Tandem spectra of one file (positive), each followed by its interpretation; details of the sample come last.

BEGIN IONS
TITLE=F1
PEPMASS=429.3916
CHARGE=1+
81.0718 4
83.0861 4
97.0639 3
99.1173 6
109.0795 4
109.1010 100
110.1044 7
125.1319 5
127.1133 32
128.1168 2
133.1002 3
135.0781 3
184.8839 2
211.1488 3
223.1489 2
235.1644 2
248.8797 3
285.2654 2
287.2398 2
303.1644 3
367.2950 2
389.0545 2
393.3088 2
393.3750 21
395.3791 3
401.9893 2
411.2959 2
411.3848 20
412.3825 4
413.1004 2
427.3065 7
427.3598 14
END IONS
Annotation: C26H53O4+; most likely C26H52O4 as [M+H]+. No structure assigned. Estimated probability 0.94. Elutes at 683 s.
Fragment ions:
  411.3848 C26H51O3+ loss of H2O
  393.3750 C26H49O2+ loss of 2 H2O
  125.1319 C9H17+
  109.1010 C8H13+
  99.1173 C7H15+

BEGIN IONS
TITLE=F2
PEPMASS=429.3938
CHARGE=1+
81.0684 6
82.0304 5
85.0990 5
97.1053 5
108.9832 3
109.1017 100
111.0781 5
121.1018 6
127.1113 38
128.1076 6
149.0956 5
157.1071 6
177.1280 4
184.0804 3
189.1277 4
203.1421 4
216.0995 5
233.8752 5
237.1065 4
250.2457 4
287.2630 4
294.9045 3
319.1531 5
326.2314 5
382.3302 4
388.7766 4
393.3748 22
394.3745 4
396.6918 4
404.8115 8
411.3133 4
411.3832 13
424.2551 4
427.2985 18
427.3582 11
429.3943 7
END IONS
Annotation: Ion formula C26H53O4+; adduct and structure open. Estimated probability 0.97. Elutes at 685 s.
Fragment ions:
  429.3943 C26H53O4+ precursor
  411.3832 C26H51O3+ loss of H2O
  393.3748 C26H49O2+ loss of 2 H2O
  149.0956 C10H13O+
  127.1113 C8H15O+
  121.1018 C9H13+
  109.1017 C8H13+

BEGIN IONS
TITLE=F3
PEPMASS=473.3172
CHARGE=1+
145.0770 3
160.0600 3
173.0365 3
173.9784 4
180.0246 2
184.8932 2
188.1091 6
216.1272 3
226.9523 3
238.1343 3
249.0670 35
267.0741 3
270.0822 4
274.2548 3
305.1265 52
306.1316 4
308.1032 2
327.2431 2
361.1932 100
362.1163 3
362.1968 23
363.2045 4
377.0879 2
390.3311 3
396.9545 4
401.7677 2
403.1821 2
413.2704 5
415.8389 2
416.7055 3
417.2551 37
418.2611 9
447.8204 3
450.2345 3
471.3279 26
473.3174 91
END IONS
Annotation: C29H46O3P+; most likely C29H45O3P as [M+H]+. No structure assigned. Class: Benzene and substituted derivatives. Estimated probability 0.91. Elutes at 686 s.
Candidates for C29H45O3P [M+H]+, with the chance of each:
  CC(C)(C)c1ccc(OP(C)(=O)Oc2ccc(C(C)(C)C)cc2C(C)(C)C)c(C(C)(C)C)c1 0.25
  bis(2,4-ditert-butylphenyl) methyl phosphite, COP(Oc1ccc(C(C)(C)C)cc1C(C)(C)C)Oc1ccc(C(C)(C)C)cc1C(C)(C)C 0.14
  Cc1cc(C(C)(C)C)c(OP(O)Oc2ccc(C(C)(C)C)cc2C(C)(C)C)c(C(C)(C)C)c1 0.11
  other 0.50
Fragment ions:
  473.3174 C29H46O3P+ precursor
  417.2551 C25H38O3P+ loss of C4H8
  361.1932 C21H30O3P+
  249.0670 C13H14O3P+

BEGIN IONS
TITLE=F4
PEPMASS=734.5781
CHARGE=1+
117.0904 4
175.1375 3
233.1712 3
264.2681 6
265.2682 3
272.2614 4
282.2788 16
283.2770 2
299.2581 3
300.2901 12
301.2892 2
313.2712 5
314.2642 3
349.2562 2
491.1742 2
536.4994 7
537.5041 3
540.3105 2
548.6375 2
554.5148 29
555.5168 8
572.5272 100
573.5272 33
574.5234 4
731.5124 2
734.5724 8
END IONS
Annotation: C40H80NO10+; most likely C40H79NO10 as [M+H]+. No structure assigned. Class: Sphingolipids. Estimated probability 0.97. Elutes at 694 s.
Fragment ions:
  734.5724 C40H80NO10+ precursor
  574.5234 C37H68NO3+
  573.5272 C38H69O3+
  572.5272 C34H70NO5+
  554.5148 C34H68NO4+
  300.2901 C18H38NO2+
  282.2788 C18H36NO+
  264.2681 C18H34N+
  117.0904 C6H13O2+

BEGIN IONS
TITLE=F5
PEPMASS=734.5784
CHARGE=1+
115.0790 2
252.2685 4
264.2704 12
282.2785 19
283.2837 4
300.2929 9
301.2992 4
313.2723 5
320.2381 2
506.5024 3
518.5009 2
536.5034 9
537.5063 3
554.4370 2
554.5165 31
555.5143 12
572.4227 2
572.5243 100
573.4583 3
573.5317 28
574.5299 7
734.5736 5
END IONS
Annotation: C40H80NO10+; most likely C40H79NO10 as [M+H]+. No structure assigned. Class: Sphingolipids. Estimated probability 0.97. Elutes at 695 s.
Fragment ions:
  734.5736 C40H80NO10+ precursor
  572.5243 C34H70NO5+
  555.5143 C38H67O2+
  554.5165 C34H68NO4+
  536.5034 C34H66NO3+
  313.2723 C19H37O3+
  282.2785 C18H36NO+
  264.2704 C18H34N+

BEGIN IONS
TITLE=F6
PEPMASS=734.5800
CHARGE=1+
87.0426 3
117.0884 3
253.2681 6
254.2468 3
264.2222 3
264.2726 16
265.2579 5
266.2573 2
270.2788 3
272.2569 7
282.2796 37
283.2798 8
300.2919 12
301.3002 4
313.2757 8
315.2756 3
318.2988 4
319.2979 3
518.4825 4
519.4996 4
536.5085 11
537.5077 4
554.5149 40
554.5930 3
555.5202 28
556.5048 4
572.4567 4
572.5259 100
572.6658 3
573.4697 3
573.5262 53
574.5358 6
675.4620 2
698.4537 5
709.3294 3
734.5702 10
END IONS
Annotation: C40H80NO10+; most likely C40H79NO10 as [M+H]+. No structure assigned. Class: Sphingolipids. Estimated probability 0.97. Elutes at 696 s.
Fragment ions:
  734.5702 C40H80NO10+ precursor
  573.5262 C38H69O3+
  572.5259 C34H70NO5+
  572.4567 C32H62NO7+
  554.5149 C34H68NO4+
  318.2988 C18H40NO3+
  313.2757 C19H37O3+
  300.2919 C18H38NO2+
  282.2796 C18H36NO+
  272.2569 C16H34NO2+

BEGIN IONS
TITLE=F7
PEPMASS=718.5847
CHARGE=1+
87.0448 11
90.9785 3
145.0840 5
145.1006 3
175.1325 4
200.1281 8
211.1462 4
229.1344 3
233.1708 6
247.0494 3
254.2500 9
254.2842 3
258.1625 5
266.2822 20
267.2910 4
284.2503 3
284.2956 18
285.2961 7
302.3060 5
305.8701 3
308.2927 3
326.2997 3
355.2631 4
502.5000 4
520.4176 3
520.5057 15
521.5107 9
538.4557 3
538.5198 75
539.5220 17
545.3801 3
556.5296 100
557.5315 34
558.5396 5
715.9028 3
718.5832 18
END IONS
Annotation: Lipid HexCer 34:0;O3 (C40H79NO9, [M+H]+); chains and positions are not fixed. Estimated probability 0.94. Elutes at 709 s.
Fragment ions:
  718.5832 C40H80NO9+ precursor
  556.5296 C34H70NO4+
  538.5198 C34H68NO3+
  521.5107 C38H65+
  520.5057 C34H66NO2+
  355.2631 C24H35O2+
  302.3060 C18H40NO2+
  284.2956 C18H38NO+
  254.2500 C16H32NO+
  200.1281 C10H18NO3+
  175.1325 C9H19O3+
  87.0448 C4H7O2+

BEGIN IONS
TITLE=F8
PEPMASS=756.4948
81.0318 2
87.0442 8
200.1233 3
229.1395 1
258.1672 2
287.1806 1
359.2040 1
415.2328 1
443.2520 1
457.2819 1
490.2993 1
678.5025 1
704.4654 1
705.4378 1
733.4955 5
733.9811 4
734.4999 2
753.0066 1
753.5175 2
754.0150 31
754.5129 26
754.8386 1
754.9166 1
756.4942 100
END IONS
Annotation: No annotation. Elutes at 726 s.

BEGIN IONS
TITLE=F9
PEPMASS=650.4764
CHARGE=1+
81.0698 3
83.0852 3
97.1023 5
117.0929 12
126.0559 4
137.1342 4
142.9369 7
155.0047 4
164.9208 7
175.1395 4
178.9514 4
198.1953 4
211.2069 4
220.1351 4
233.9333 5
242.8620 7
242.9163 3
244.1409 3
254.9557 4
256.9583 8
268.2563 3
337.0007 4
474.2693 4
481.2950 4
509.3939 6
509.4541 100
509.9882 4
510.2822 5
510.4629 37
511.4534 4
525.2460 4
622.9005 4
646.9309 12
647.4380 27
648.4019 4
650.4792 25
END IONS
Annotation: [M+H]+ of PE 29:0, C34H68NO8P (rule-based lipid annotation). Sum composition; the individual chains are not resolved. Elutes at 729 s.
Fragment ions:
  650.4792 C34H69NO8P+ precursor
  509.4541 C32H61O4+
  509.3939 C27H58O6P+
  211.2069 C14H27O+
  97.1023 C7H13+

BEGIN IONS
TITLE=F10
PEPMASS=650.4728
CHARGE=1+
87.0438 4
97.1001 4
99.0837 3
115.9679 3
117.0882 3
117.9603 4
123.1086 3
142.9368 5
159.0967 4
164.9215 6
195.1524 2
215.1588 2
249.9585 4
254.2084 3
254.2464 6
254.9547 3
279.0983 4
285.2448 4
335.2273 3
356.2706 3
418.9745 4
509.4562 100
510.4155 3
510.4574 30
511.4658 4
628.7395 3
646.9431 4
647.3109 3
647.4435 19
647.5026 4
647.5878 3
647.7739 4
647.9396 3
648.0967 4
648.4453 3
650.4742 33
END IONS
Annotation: PE 29:0, C34H68NO8P, [M+H]+; phosphatidylethanolamine by its class-specific fragments. Elutes at 730 s.
Fragment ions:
  650.4742 C34H69NO8P+ precursor
  509.4562 C32H61O4+
  279.0983 C11H20O6P+
  254.2464 C16H32NO+
  97.1001 C7H13+
  87.0438 C4H7O2+

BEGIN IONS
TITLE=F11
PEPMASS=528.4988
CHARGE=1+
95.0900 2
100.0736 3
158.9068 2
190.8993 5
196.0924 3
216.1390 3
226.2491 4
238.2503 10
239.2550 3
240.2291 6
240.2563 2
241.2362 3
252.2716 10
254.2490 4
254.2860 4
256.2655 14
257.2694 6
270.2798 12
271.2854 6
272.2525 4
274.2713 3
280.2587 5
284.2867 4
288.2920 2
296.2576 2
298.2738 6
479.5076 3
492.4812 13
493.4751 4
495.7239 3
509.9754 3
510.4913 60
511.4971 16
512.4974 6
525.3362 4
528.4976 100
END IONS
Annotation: C32H66NO4+; most likely C32H65NO4 as [M+H]+. No structure assigned. Class: Sphingolipids. Estimated probability 0.94. Elutes at 731 s.
Fragment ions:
  528.4976 C32H66NO4+ precursor
  510.4913 C32H64NO3+ loss of H2O
  492.4812 C32H62NO2+ loss of 2 H2O
  298.2738 C18H36NO2+
  270.2798 C17H36NO+
  256.2655 C16H34NO+
  254.2860 C17H36N+
  254.2490 C16H32NO+

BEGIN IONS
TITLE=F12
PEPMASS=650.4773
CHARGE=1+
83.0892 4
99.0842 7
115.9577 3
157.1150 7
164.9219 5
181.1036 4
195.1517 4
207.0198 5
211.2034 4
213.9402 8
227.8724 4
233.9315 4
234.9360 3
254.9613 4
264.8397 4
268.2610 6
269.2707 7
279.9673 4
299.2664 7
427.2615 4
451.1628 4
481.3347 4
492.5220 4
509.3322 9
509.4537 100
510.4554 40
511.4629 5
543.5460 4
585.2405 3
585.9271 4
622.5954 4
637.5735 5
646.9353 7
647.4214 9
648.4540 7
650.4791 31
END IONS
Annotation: PE 29:0, C34H68NO8P, [M+H]+; phosphatidylethanolamine by its class-specific fragments. Elutes at 731 s.
Fragment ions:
  650.4791 C34H69NO8P+ precursor
  509.4537 C32H61O4+
  207.0198 C10H8O3P+

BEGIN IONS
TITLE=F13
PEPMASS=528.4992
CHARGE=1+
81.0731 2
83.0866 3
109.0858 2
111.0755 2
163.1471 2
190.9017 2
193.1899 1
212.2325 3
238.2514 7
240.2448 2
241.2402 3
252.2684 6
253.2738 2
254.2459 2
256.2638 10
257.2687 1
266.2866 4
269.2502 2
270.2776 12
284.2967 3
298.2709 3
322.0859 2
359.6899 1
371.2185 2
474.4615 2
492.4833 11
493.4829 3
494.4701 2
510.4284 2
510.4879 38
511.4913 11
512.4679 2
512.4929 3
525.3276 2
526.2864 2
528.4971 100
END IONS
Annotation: C32H66NO4+; most likely C32H65NO4 as [M+H]+. No structure assigned. Class: Sphingolipids. Estimated probability 0.94. Elutes at 732 s.
Fragment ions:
  528.4971 C32H66NO4+ precursor
  510.4879 C32H64NO3+ loss of H2O
  284.2967 C18H38NO+
  270.2776 C17H36NO+
  256.2638 C16H34NO+
  252.2684 C17H34N+
  238.2514 C16H32N+
  163.1471 C12H19+
  83.0866 C6H11+

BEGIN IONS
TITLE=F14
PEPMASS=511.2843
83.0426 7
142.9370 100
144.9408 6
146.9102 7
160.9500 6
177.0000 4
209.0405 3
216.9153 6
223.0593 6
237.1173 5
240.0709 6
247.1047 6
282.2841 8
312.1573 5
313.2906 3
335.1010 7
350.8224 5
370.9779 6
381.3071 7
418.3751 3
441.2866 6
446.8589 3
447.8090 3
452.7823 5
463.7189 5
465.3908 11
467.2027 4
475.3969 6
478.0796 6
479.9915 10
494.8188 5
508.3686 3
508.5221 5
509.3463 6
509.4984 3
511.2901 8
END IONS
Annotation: Unknown. Elutes at 733 s.

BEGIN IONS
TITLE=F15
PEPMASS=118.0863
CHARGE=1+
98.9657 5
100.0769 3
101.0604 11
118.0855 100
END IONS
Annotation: Ion formula C5H12NO2+; adduct and structure open. Estimated probability 1.00. Elutes at 739 s.
Fragment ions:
  118.0855 C5H12NO2+ precursor
  101.0604 C5H9O2+ loss of NH3
  100.0769 C5H10NO+ loss of H2O

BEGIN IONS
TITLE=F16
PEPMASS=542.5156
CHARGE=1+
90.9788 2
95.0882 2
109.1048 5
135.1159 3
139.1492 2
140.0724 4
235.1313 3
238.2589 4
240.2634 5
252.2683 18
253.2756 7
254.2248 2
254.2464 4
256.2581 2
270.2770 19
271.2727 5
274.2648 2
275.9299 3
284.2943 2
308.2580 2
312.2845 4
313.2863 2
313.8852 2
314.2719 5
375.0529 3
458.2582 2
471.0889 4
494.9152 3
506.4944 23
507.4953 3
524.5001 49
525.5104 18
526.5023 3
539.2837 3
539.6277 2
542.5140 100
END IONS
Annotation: C33H68NO4+; most likely C33H67NO4 as [M+H]+. No structure assigned. Estimated probability 0.94. Elutes at 748 s.
Fragment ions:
  542.5140 C33H68NO4+ precursor
  524.5001 C33H66NO3+ loss of H2O
  506.4944 C33H64NO2+ loss of 2 H2O
  284.2943 C18H38NO+
  254.2464 C16H32NO+
  252.2683 C17H34N+
  139.1492 C10H19+
  135.1159 C10H15+

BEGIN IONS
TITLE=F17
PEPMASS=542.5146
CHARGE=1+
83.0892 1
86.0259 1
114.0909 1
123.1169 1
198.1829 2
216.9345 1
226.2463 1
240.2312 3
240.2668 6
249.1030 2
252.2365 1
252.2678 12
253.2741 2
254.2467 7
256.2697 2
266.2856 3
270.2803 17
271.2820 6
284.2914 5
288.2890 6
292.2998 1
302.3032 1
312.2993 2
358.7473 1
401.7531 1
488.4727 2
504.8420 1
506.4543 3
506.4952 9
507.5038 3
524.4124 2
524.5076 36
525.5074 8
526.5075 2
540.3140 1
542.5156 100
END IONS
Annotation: C33H68NO4+; most likely C33H67NO4 as [M+H]+. No structure assigned. Class: Sphingolipids. Estimated probability 0.96. Elutes at 748 s.
Fragment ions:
  542.5156 C33H68NO4+ precursor
  524.5076 C33H66NO3+ loss of H2O
  506.4952 C33H64NO2+ loss of 2 H2O
  288.2890 C17H38NO2+
  270.2803 C17H36NO+
  266.2856 C18H36N+
  254.2467 C16H32NO+
  252.2678 C17H34N+
  240.2668 C16H34N+
  240.2312 C15H30NO+

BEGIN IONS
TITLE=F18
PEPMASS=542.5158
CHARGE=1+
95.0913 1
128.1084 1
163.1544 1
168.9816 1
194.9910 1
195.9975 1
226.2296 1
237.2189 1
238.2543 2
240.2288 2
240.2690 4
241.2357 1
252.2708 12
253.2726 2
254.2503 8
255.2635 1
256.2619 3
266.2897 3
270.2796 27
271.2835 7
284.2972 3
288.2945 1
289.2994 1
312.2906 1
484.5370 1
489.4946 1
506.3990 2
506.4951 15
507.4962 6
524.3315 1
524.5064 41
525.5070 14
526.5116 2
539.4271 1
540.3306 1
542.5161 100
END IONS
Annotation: C33H68NO4+; most likely C33H67NO4 as [M+H]+. No structure assigned. Estimated probability 0.95. Elutes at 749 s.
Fragment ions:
  542.5161 C33H68NO4+ precursor
  524.5064 C33H66NO3+ loss of H2O
  506.4951 C33H64NO2+ loss of 2 H2O
  270.2796 C17H36NO+
  256.2619 C16H34NO+
  240.2690 C16H34N+

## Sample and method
Sample origin: Mus musculus
Instrument: maXis
Material: cecum
Project: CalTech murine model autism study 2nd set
